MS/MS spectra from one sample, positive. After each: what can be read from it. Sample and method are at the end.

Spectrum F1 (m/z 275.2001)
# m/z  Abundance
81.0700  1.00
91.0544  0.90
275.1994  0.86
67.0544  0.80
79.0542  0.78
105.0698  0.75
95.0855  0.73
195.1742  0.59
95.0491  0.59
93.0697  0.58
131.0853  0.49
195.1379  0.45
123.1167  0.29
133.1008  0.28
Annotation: Main product ions: 91.0544 C7H7+, 81.0700 C6H9+. Level 4: C18H26O2 | [M+H]+.

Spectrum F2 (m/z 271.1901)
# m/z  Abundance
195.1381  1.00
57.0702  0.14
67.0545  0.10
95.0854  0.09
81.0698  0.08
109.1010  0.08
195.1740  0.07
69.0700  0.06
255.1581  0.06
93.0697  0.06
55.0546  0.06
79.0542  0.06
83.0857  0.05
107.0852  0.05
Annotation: Assigned ions: 195.1381 C12H19O2+, 95.0854 C7H11+, 67.0545 C5H7+, 57.0702 C4H9+. Composition C15H27O4+; not identified further.

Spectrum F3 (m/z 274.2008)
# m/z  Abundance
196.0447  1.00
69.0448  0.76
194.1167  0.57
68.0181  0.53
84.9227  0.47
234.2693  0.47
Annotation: No confident match or formula.

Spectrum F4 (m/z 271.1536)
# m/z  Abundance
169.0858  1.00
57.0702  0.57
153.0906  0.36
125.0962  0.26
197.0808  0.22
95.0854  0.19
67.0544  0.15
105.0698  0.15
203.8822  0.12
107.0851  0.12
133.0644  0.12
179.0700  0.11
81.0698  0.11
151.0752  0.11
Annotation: Assigned ions: 169.0858 C9H13O3+, 153.0906 C9H13O2+, 57.0702 C4H9+. Composition C14H23O5+; not identified further.

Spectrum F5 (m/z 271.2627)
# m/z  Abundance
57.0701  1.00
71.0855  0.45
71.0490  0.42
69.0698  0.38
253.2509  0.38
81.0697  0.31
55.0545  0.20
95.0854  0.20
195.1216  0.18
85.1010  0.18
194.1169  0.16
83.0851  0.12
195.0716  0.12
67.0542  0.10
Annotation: Fragments: 71.0855 C5H11+, 71.0490 C4H7O+, 57.0701 C4H9+. Likely formula C17H34O2 ([M+H]+, ion C17H35O2+).

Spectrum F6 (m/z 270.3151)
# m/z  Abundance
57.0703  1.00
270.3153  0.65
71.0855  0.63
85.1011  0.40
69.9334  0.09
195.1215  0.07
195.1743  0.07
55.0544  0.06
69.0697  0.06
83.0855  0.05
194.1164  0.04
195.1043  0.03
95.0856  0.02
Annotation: Peaks explained: 85.1011 C6H13+, 83.0855 C6H11+, 71.0855 C5H11+, 69.0697 C5H9+, 57.0703 C4H9+, 55.0544 C4H7+. Composition C18H40N+; not identified further. Class: Organonitrogen compounds.

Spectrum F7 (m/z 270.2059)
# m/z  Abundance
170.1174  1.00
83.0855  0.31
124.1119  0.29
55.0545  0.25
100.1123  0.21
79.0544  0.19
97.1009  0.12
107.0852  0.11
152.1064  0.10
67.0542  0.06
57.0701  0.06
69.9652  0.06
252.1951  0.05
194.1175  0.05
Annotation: Fragment formulas: 170.1174 C9H16NO2+, 83.0855 C6H11+. Composition C15H28NO3+; not identified further.

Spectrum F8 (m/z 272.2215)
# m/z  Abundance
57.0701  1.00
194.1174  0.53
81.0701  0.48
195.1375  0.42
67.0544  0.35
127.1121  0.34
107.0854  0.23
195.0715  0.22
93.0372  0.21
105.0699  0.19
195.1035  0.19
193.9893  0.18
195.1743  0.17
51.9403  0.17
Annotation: Assigned ions: 195.1375 C12H19O2+, 81.0701 C6H9+, 67.0544 C5H7+, 57.0701 C4H9+. Composition C15H30NO3+; not identified further.
